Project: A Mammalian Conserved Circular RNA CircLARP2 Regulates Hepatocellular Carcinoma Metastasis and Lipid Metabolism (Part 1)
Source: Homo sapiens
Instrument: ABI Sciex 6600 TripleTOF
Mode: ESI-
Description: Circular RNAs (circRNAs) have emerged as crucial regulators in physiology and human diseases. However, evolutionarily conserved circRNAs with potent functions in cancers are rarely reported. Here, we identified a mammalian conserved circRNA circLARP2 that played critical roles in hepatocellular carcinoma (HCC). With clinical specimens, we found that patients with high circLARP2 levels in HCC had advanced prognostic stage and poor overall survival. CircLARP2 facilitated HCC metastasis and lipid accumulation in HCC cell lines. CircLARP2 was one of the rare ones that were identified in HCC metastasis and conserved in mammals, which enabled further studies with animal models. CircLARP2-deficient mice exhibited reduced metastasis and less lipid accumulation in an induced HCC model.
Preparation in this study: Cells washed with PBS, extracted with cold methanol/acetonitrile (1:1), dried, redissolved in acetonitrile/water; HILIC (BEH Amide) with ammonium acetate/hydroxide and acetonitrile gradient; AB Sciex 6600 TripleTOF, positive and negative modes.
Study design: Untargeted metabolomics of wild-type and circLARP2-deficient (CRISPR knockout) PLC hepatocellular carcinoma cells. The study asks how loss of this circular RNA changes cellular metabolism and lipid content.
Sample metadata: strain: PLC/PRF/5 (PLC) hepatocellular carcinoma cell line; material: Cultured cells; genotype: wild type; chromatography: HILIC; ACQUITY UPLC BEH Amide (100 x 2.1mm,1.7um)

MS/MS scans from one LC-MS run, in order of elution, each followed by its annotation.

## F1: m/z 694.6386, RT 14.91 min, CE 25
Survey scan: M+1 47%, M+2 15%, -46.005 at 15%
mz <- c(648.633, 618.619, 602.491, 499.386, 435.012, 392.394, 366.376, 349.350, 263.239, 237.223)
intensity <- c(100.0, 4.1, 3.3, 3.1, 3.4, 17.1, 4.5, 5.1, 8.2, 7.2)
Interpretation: Composition C43H84NO5-; not identified further.
Assigned peaks: 237.223 = C16H29O-; 263.239 = C18H31O-; 366.376 = C24H48NO-; 648.633 = C42H82NO3-

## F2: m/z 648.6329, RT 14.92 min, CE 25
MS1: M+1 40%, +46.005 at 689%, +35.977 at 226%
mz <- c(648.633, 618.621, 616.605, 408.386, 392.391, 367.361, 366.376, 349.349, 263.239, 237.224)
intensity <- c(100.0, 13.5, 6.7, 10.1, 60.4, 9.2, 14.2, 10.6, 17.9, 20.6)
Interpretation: Level 3: C42H83NO3 | [M-H]- | Cer 42:1;O2 or isomer. Only the total of carbons and double bonds is known. Co-elutes with F1, which gives this ion as a fragment: possibly formed in the source.
Assigned peaks: 237.224 = C16H29O-; 263.239 = C18H31O-; 349.349 = C24H45O-; 366.376 = C24H48NO-; 392.391 = C26H50NO-; 408.386 = C26H50NO2-; 648.633 = precursor

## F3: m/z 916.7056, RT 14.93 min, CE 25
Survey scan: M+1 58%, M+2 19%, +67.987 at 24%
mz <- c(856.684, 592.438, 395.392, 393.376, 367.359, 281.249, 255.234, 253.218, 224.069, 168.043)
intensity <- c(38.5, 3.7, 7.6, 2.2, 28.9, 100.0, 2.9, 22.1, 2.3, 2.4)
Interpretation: PC 18:1_24:0, C50H98NO8P, [M+HCOO]-; phosphatidylcholine by its class-specific fragments. Chain lengths come from the fragments; sn-positions and double-bond positions are open.
Assigned peaks: 253.218 = C16H29O2-; 281.249 = C18H33O2-; 367.359 = C24H47O2-; 395.392 = C26H51O2-; 856.684 = C49H95NO8P-

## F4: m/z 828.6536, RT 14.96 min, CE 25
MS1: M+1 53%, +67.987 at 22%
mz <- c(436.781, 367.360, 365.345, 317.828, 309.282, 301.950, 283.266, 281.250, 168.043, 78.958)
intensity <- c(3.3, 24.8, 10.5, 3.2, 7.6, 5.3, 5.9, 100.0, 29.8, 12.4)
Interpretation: C47H91NO8P-; most likely C47H92NO8P as [M-H]-. No structure assigned. Class: Glycerophospholipids.
Assigned peaks: 168.043 = C4H11NO4P-; 281.250 = C18H33O2-; 283.266 = C18H35O2-; 367.360 = C24H47O2-

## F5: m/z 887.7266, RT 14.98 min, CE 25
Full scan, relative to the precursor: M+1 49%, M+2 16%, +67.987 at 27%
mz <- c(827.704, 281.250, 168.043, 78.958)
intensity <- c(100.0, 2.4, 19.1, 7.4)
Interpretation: Fragments are those of a sphingomyelin. Mass fits SM 44:1;O2, C49H99N2O6P, as [M+HCOO]-.
Assigned peaks: 168.043 = C4H11NO4P-; 827.704 = C48H96N2O6P-

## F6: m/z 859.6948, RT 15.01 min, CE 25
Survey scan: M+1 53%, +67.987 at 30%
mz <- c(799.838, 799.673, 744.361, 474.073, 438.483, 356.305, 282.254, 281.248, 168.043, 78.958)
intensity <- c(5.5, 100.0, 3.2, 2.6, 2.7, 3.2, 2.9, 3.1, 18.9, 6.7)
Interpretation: [M+HCOO]- of SM 42:1;O2, C47H95N2O6P (rule-based lipid annotation).
Assigned peaks: 168.043 = C8H8O4-•; 799.673 = C46H92N2O6P-

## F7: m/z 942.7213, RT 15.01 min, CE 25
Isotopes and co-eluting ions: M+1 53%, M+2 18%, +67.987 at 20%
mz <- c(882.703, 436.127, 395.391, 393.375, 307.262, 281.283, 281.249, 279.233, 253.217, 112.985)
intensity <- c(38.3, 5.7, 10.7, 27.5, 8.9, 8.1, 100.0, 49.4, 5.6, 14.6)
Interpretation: Level 3: PC 44:2 | C52H100NO8P | [M+HCOO]-. Only the total of carbons and double bonds is known.
Assigned peaks: 253.217 = C16H29O2-; 279.233 = C18H31O2-; 281.249 = C18H33O2-; 393.375 = C26H49O2-; 395.391 = C26H51O2-

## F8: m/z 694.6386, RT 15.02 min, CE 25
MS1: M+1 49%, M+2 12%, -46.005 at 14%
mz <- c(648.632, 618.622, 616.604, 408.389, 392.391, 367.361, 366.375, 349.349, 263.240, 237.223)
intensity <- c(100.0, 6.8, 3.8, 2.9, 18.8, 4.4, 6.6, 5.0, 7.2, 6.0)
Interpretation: Composition C43H84NO5-; not identified further. Class: Sphingolipids.
Assigned peaks: 237.223 = C16H29O-; 349.349 = C24H45O-; 366.375 = C24H48NO-; 392.391 = C26H50NO-; 618.622 = C41H80NO2-; 648.632 = C42H82NO3-

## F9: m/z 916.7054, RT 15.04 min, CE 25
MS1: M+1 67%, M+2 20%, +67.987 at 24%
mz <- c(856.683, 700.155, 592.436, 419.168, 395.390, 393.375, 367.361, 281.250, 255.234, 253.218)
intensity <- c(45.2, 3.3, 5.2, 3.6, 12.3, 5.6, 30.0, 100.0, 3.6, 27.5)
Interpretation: Lipid: PC 42:1 (C50H98NO8P, [M+HCOO]-).
Assigned peaks: 253.218 = C16H29O2-; 281.250 = C18H33O2-; 393.375 = C26H49O2-; 395.390 = C26H51O2-; 592.436 = C31H63NO7P-; 856.683 = C49H95NO8P-

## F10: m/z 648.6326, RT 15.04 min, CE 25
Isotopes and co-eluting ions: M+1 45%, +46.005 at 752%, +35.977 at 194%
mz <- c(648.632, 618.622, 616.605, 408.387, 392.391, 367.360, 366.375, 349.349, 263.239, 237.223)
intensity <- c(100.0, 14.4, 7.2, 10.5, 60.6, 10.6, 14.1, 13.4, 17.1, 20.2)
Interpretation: C42H83NO3, [M-H]-: Cer 42:1;O2 or an isomer (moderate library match). Co-elutes with F8, which gives this ion as a fragment: possibly formed in the source.
Assigned peaks: 237.223 = C16H29O-; 263.239 = C18H31O-; 349.349 = C24H45O-; 366.375 = C24H48NO-; 367.360 = C24H47O2-; 392.391 = C26H50NO-; 408.387 = C26H50NO2-; 648.632 = precursor

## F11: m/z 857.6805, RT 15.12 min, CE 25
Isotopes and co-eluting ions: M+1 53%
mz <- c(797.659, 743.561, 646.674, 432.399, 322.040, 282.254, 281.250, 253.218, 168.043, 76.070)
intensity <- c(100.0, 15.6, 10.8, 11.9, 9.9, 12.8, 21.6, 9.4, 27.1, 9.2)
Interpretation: Level 3: SM 42:2;O2 | C47H93N2O6P | [M+HCOO]-.
Assigned peaks: 168.043 = C4H11NO4P-; 253.218 = C16H29O2-; 281.250 = C18H33O2-; 743.561 = C42H80O8P-; 797.659 = C46H90N2O6P-

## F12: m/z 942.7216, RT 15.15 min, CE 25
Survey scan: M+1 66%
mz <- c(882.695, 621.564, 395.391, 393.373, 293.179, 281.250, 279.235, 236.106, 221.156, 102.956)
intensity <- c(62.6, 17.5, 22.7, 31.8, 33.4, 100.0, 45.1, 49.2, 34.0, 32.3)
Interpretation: phosphatidylcholine; PC 44:2; C52H100NO8P; [M+HCOO]-.
Assigned peaks: 221.156 = C14H21O2-; 236.106 = C9H19NO4P-; 281.250 = C18H33O2-; 293.179 = C20H23NO-•; 395.391 = C26H51O2-

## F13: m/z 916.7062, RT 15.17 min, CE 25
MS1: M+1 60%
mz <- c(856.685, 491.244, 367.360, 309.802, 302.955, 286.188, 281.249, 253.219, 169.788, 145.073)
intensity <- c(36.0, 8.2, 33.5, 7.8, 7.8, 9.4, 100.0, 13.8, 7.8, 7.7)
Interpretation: phosphatidylcholine; PC 18:1_24:0; C50H98NO8P; [M+HCOO]-. Chain lengths come from the fragments; sn-positions and double-bond positions are open.
Assigned peaks: 281.249 = C18H33O2-; 367.360 = C24H47O2-; 856.685 = C49H95NO8P-

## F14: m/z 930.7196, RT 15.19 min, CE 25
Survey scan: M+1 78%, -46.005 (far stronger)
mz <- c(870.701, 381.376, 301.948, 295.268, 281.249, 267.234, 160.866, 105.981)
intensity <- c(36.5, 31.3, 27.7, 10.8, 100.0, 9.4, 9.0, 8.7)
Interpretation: phosphatidylcholine; PC 18:1_25:0; C51H100NO8P; [M+HCOO]-.
Assigned peaks: 267.234 = C17H31O2-; 281.249 = C18H33O2-

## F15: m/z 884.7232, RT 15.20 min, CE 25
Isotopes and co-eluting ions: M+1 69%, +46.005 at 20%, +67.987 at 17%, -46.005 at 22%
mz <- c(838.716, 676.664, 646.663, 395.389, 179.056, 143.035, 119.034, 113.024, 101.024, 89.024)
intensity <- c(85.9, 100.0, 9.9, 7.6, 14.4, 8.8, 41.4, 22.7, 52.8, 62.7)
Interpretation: Composition C51H98NO10-; not identified further.
Assigned peaks: 113.024 = C5H5O3-; 143.035 = C6H7O4-; 179.056 = C6H11O6-; 676.664 = C44H86NO3-; 838.716 = C50H96NO8-

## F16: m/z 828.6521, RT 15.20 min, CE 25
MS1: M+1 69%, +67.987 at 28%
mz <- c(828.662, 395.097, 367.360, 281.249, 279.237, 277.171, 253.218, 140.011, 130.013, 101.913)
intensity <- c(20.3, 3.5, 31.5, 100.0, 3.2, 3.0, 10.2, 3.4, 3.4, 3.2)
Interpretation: phosphatidylethanolamine; PE 18:1_24:0; C47H92NO8P; [M-H]-.
Assigned peaks: 253.218 = C16H29O2-; 281.249 = C18H33O2-; 367.360 = C24H47O2-

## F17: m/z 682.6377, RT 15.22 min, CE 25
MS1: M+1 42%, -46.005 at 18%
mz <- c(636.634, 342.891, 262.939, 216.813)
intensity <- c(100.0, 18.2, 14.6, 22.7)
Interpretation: Composition C42H84NO5-; not identified further.
Assigned peaks: 636.634 = C41H82NO3-

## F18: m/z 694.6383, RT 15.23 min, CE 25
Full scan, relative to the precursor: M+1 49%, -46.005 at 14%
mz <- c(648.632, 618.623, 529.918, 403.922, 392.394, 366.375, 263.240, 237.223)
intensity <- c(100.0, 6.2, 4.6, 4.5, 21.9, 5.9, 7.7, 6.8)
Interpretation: Composition C43H84NO5-; not identified further.
Assigned peaks: 237.223 = C16H29O-; 366.375 = C24H48NO-; 648.632 = C42H82NO3-

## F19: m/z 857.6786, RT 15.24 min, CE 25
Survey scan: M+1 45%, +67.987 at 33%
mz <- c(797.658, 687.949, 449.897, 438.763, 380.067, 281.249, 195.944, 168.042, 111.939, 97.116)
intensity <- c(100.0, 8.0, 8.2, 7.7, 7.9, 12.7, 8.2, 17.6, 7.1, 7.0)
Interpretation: sphingomyelin; SM 42:2;O2; C47H93N2O6P; [M+HCOO]-. Only the total of carbons and double bonds is known.
Assigned peaks: 281.249 = C18H33O2-; 797.658 = C46H90N2O6P-

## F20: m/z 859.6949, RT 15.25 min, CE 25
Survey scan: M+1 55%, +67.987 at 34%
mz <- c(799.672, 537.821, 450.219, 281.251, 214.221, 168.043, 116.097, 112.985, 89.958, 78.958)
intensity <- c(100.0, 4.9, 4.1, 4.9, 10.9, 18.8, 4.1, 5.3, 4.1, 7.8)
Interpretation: [M+HCOO]- of SM 42:1;O2, C47H95N2O6P (rule-based lipid annotation).
Assigned peaks: 168.043 = C4H11NO4P-; 799.672 = C46H92N2O6P-

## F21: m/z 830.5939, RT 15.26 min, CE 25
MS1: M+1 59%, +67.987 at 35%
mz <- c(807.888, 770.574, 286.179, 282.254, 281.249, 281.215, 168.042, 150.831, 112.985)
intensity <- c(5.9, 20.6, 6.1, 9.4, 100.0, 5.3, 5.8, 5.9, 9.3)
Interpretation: Level 3: PC 18:1_18:1 | C44H84NO8P | [M+HCOO]-.
Assigned peaks: 281.249 = C18H33O2-; 770.574 = C43H81NO8P-

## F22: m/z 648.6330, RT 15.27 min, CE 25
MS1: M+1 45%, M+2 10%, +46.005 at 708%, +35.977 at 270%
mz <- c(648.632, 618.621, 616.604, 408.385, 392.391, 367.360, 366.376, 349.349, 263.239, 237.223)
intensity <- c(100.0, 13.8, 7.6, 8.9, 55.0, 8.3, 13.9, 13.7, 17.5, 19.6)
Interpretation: [M-H]- of C42H83NO3. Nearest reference: Cer 42:1;O2; the fit is partial. Sum composition; the individual chains are not resolved. Possibly an in-source product of F18.
Assigned peaks: 237.223 = C16H29O-; 263.239 = C18H31O-; 349.349 = C24H45O-; 366.376 = C24H48NO-; 367.360 = C24H47O2-; 392.391 = C26H50NO-; 408.385 = C26H50NO2-; 648.632 = precursor

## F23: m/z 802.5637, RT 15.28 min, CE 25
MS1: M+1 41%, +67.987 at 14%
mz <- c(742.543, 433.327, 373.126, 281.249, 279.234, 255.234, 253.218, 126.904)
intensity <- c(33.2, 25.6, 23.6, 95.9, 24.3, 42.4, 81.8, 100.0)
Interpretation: phosphatidylcholine; PC 16:1_18:1; C42H80NO8P; [M+HCOO]-. Double-bond positions are not determined.
Assigned peaks: 253.218 = C16H29O2-; 255.234 = C16H31O2-; 279.234 = C18H31O2-; 281.249 = C18H33O2-; 742.543 = C41H77NO8P-

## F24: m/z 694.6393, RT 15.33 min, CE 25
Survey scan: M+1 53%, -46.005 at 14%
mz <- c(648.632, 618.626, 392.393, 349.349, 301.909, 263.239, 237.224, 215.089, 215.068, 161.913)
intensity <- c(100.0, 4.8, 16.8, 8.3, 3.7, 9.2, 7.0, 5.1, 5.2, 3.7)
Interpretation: Composition C43H84NO5-; not identified further.
Assigned peaks: 237.224 = C16H29O-; 263.239 = C18H31O-; 349.349 = C24H45O-; 648.632 = C42H82NO3-

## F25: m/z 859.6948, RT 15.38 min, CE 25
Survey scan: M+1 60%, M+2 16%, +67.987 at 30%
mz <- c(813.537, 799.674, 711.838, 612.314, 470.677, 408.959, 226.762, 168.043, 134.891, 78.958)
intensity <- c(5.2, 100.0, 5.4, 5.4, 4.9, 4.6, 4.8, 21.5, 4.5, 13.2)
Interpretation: SM 42:1;O2, C47H95N2O6P, [M+HCOO]-; sphingomyelin by its class-specific fragments.
Assigned peaks: 168.043 = C4H11NO4P-; 799.674 = C46H92N2O6P-

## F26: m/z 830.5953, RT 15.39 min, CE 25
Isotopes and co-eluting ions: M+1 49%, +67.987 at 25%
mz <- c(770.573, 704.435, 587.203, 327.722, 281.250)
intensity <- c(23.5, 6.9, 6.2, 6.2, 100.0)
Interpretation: Head-group and chain ions give phosphatidylcholine: PC 18:1_18:1, C44H84NO8P, [M+HCOO]-. Double-bond positions are not determined.
Assigned peaks: 281.250 = C18H33O2-; 770.573 = C43H81NO8P-

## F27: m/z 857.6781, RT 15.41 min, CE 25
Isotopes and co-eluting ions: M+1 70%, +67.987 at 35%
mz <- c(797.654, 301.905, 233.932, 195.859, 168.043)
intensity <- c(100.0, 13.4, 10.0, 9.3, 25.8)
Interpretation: Fragments are those of a sphingomyelin. Mass fits SM 42:2;O2, C47H93N2O6P, as [M+HCOO]-. Sum composition; the individual chains are not resolved.
Assigned peaks: 168.043 = C8H8O4-•

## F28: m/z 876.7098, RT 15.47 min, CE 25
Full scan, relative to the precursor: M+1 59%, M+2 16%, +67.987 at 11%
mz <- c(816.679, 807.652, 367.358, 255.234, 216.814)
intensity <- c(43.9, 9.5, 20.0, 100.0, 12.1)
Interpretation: C49H99NO9P-; most likely C48H98NO7P as [M+HCOO]-. No structure assigned.
Assigned peaks: 255.234 = C16H31O2-; 367.358 = C24H47O2-; 807.652 = C45H92O9P-

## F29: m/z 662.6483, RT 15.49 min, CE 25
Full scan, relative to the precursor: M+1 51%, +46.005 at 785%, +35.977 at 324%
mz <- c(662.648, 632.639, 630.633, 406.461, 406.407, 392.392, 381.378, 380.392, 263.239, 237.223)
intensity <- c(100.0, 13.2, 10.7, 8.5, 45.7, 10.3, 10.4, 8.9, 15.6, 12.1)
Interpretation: C43H84NO3-; most likely C43H85NO3 as [M-H]-. No structure assigned. Class: Sphingolipids.
Assigned peaks: 237.223 = C16H29O-; 263.239 = C18H31O-; 380.392 = C25H50NO-; 392.392 = C26H50NO-; 406.407 = C27H52NO-; 662.648 = precursor

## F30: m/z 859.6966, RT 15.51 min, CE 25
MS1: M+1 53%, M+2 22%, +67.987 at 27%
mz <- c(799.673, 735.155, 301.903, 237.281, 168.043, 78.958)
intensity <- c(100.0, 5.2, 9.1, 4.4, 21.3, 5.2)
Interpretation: SM 42:1;O2, C47H95N2O6P, [M+HCOO]-; sphingomyelin by its class-specific fragments.
Assigned peaks: 78.958 = O3P-; 168.043 = C8H8O4-•; 799.673 = C46H92N2O6P-

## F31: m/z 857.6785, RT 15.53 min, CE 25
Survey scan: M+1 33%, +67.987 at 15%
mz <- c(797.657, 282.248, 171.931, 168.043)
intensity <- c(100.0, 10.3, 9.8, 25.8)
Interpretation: Composition C48H94N2O8P-; not identified further.
Assigned peaks: 168.043 = C4H11NO4P-; 797.657 = C46H90N2O6P-

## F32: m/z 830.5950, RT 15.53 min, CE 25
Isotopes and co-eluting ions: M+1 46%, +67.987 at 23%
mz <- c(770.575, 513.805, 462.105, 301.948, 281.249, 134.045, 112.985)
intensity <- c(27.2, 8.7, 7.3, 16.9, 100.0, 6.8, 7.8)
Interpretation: Head-group and chain ions give phosphatidylcholine: PC 18:1_18:1, C44H84NO8P, [M+HCOO]-.
Assigned peaks: 281.249 = C18H33O2-

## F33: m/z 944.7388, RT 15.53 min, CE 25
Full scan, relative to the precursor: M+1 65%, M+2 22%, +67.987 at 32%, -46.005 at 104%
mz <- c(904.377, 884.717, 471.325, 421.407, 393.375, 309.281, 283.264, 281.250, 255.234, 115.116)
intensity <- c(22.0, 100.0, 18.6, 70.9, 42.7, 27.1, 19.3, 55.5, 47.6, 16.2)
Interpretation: Head-group and chain ions give phosphatidylcholine: PC 18:0_26:1, C52H102NO8P, [M+HCOO]-.
Assigned peaks: 255.234 = C16H31O2-; 281.250 = C18H33O2-; 283.264 = C18H35O2-; 309.281 = C20H37O2-; 393.375 = C26H49O2-; 421.407 = C28H53O2-; 471.325 = C26H48O5P-

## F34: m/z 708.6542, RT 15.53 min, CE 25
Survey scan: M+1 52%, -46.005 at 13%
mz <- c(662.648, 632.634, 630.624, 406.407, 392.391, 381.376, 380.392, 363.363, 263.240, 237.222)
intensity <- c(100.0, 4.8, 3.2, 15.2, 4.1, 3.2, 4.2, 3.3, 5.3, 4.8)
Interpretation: Composition C44H86NO5-; not identified further.
Assigned peaks: 237.222 = C16H29O-; 392.391 = C26H50NO-; 406.407 = C27H52NO-; 662.648 = C43H84NO3-

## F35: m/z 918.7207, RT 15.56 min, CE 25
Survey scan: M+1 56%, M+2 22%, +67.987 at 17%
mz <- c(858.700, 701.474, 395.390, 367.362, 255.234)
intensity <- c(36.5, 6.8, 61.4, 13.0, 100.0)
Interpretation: PC 16:0_26:0, C50H100NO8P, [M+HCOO]-; phosphatidylcholine by its class-specific fragments.
Assigned peaks: 255.234 = C16H31O2-; 395.390 = C26H51O2-; 858.700 = C49H97NO8P-

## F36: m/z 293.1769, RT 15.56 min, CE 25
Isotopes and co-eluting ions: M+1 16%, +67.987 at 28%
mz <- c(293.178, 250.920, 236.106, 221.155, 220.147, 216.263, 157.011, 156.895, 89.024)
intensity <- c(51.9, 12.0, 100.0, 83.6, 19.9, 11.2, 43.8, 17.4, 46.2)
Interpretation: C17H25O4-; most likely C17H26O4 as [M-H]-. No structure assigned.
Assigned peaks: 220.147 = C14H20O2-•; 221.155 = C14H21O2-; 236.106 = C13H16O4-•; 293.178 = precursor

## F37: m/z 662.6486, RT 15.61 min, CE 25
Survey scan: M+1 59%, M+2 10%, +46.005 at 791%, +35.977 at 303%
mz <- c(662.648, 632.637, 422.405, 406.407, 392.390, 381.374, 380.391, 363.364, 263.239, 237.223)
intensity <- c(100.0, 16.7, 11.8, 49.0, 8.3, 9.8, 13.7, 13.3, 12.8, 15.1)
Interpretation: Composition C43H84NO3-; not identified further.
Assigned peaks: 237.223 = C16H29O-; 263.239 = C18H31O-; 363.364 = C25H47O-; 380.391 = C25H50NO-; 381.374 = C25H49O2-; 392.390 = C26H50NO-; 406.407 = C27H52NO-; 632.637 = C42H82NO2-; 662.648 = precursor

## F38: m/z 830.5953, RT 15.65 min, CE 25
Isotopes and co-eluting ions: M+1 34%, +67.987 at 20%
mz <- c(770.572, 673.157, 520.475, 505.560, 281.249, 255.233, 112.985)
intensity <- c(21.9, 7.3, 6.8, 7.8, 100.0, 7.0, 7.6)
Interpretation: Fragments are those of a phosphatidylcholine. Mass fits PC 18:1_18:1, C44H84NO8P, as [M+HCOO]-. Chain lengths come from the fragments; sn-positions and double-bond positions are open.
Assigned peaks: 255.233 = C16H31O2-; 281.249 = C18H33O2-; 520.475 = C33H62NO3-; 770.572 = C43H81NO8P-
